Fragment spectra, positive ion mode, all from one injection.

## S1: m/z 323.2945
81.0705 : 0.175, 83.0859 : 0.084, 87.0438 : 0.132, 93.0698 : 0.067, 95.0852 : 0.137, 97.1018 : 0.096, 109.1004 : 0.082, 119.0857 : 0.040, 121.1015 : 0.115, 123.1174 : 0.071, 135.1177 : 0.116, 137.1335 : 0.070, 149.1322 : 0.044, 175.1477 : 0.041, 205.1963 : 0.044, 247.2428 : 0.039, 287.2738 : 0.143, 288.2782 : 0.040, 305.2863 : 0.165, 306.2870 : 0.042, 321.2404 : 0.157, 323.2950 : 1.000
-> Composition C21H39O2+; not identified further. Eluted at 395 s.
Peak assignments: 81.0705: C6H9+; 83.0859: C6H11+; 87.0438: C4H7O2+; 93.0698: C7H9+; 95.0852: C7H11+; 97.1018: C7H13+; 109.1004: C8H13+; 119.0857: C9H11+; 121.1015: C9H13+; 123.1174: C9H15+; 135.1177: C10H15+ loss of C11H24O2; 137.1335: C10H17+ loss of C11H22O2; 149.1322: C11H17+ loss of C10H22O2; 175.1477: C13H19+ loss of C8H20O2; 247.2428: C18H31+ loss of C3H8O2; 287.2738: C21H35+ loss of 2 H2O; 323.2950: C21H39O2+ (precursor)

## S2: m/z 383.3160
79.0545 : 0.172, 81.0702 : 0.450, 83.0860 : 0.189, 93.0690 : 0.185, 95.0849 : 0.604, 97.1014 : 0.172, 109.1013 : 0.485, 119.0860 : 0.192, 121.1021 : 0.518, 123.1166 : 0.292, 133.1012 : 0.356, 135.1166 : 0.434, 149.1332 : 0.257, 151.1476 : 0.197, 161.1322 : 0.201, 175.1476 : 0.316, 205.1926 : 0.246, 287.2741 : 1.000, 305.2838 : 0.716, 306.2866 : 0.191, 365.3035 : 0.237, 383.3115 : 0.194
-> C23H43O4+; most likely C23H42O4 as [M+H]+. No structure assigned. Eluted at 431 s.
Ranked candidates for C23H42O4 [M+H]+: 2,4-dihydroxyhenicosa-12,15-dienyl acetate, CCCCCC=CCC=CCCCCCCCC(O)CC(O)COC(C)=O 37%; none of these 63%
Peak assignments: 79.0545: C6H7+; 81.0702: C6H9+; 83.0860: C6H11+; 93.0690: C7H9+; 95.0849: C7H11+; 97.1014: C7H13+; 109.1013: C8H13+; 119.0860: C9H11+; 121.1021: C9H13+; 123.1166: C9H15+; 133.1012: C10H13+; 135.1166: C10H15+; 149.1332: C11H17+; 151.1476: C11H19+; 161.1322: C12H17+; 175.1476: C13H19+; 287.2741: C21H35+ loss of C2H8O4; 305.2838: C21H37O+ loss of C2H6O3; 383.3115: C23H43O4+ (precursor)

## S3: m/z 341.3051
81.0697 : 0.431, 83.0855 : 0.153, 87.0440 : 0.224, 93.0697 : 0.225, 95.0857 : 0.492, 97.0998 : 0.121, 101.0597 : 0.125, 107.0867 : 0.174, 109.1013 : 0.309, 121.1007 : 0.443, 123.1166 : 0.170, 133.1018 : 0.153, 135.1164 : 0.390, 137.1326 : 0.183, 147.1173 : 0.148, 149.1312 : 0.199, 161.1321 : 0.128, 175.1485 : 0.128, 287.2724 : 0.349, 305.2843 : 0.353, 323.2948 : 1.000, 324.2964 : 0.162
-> C21H41O3+; most likely C21H40O3 as [M+H]+. No structure assigned. Eluted at 394 s.
Ranked candidates for C21H40O3 [M+H]+: henicosa-12,15-diene-1,2,4-triol, CCCCCC=CCC=CCCCCCCCC(O)CC(O)CO 27%; henicosa-12,15-diene-1,2,3-triol, CCCCCC=CCC=CCCCCCCCCC(O)C(O)CO 5%; none of these 68%
Peak assignments: 81.0697: C6H9+; 83.0855: C6H11+; 87.0440: C4H7O2+; 93.0697: C7H9+; 95.0857: C7H11+; 101.0597: C5H9O2+; 109.1013: C8H13+; 121.1007: C9H13+; 123.1166: C9H15+; 133.1018: C10H13+; 135.1164: C10H15+; 137.1326: C10H17+; 147.1173: C11H15+ loss of C10H26O3; 161.1321: C12H17+ loss of C9H24O3; 175.1485: C13H19+ loss of C8H22O3; 305.2843: C21H37O+ loss of 2 H2O; 323.2948: C21H39O2+ loss of H2O

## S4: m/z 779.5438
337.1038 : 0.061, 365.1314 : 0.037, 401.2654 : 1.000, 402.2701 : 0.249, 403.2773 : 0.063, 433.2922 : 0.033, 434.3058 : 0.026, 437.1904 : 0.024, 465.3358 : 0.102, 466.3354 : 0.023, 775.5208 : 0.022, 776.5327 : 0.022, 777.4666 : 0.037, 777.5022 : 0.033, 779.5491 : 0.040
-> Composition C46H76NaO8+; not identified further. Eluted at 421 s.
Peak assignments: 337.1038: C18H18NaO5+; 401.2654: C23H38NaO4+; 779.5491: C46H76NaO8+ (precursor)

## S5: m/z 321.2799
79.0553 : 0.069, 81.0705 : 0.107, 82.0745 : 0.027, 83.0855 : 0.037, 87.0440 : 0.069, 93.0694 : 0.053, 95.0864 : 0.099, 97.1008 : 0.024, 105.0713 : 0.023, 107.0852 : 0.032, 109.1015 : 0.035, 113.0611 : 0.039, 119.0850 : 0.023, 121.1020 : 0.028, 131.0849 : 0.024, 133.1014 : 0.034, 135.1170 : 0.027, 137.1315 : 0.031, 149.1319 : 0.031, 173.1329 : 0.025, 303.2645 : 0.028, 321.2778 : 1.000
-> Composition C21H37O2+; not identified further. Eluted at 404 s.
Peak assignments: 79.0553: C6H7+; 81.0705: C6H9+; 83.0855: C6H11+; 87.0440: C4H7O2+; 93.0694: C7H9+; 95.0864: C7H11+; 97.1008: C7H13+; 107.0852: C8H11+; 109.1015: C8H13+; 119.0850: C9H11+; 121.1020: C9H13+; 131.0849: C10H11+ loss of C11H26O2; 133.1014: C10H13+ loss of C11H24O2; 135.1170: C10H15+ loss of C11H22O2; 149.1319: C11H17+ loss of C10H20O2; 173.1329: C13H17+ loss of C8H20O2; 321.2778: C21H37O2+ (precursor)

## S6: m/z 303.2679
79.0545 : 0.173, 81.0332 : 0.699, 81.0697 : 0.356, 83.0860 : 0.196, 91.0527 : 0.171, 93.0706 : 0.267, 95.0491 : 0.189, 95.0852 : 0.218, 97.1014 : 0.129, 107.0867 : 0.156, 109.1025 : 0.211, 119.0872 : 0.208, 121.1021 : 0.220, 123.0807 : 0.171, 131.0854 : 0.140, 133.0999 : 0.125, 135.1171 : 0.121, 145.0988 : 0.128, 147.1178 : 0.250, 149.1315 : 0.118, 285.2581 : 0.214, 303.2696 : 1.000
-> Composition C21H35O+; not identified further. Eluted at 435 s.
Ranked candidates for C21H34O [M+H]+: 2-[(8Z,11Z)-heptadeca-8,11-dienyl]furan, CCCCCC=CCC=CCCCCCCCc1ccco1 11%; none of these 89%
Peak assignments: 79.0545: C6H7+; 81.0332: C5H5O+; 81.0697: C6H9+; 83.0860: C6H11+; 93.0706: C7H9+; 95.0491: C6H7O+; 95.0852: C7H11+; 97.1014: C7H13+; 121.1021: C9H13+ loss of C12H22O; 123.0807: C8H11O+ loss of C13H24; 131.0854: C10H11+ loss of C11H24O; 135.1171: C10H15+ loss of C11H20O; 147.1178: C11H15+ loss of C10H20O; 285.2581: C21H33+ loss of H2O; 303.2696: C21H35O+ (precursor)

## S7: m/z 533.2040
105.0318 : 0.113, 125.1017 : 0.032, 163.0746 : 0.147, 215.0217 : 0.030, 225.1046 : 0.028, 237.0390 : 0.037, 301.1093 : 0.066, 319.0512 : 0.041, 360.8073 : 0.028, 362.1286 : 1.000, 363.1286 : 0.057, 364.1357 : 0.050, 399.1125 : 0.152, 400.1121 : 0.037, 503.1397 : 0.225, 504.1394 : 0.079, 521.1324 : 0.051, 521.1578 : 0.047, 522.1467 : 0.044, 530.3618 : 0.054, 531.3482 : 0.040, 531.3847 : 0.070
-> C26H26FN8O4+ fits the precursor and fragments; [M+H]+ of C26H25FN8O4. Structure not assigned. Eluted at 361 s.
Peak assignments: 105.0318: C5H3N3+•; 399.1125: C20H12FN8O+ loss of C6H14O3

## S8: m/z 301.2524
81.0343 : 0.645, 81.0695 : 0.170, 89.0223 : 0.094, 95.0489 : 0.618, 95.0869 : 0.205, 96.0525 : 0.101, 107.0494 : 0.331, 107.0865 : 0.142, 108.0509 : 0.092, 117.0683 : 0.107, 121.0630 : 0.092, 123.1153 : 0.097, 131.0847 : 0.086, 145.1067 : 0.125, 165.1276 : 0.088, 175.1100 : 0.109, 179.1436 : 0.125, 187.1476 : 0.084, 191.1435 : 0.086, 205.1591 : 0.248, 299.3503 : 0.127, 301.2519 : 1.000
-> Composition C21H33O+; not identified further. Eluted at 421 s.
Peak assignments: 81.0343: C5H5O+; 81.0695: C6H9+; 95.0489: C6H7O+; 107.0494: C7H7O+ loss of C14H26; 107.0865: C8H11+ loss of C13H22O; 131.0847: C10H11+ loss of C11H22O; 165.1276: C11H17O+ loss of C10H16; 179.1436: C12H19O+ loss of C9H14; 187.1476: C14H19+ loss of C7H14O; 191.1435: C13H19O+ loss of C8H14; 205.1591: C14H21O+ loss of C7H12; 301.2519: C21H33O+ (precursor)

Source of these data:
Sample origin: Homo sapiens
Instrument: maXis
This injection: material: feces
Project: Danone fermentation study
MassIVE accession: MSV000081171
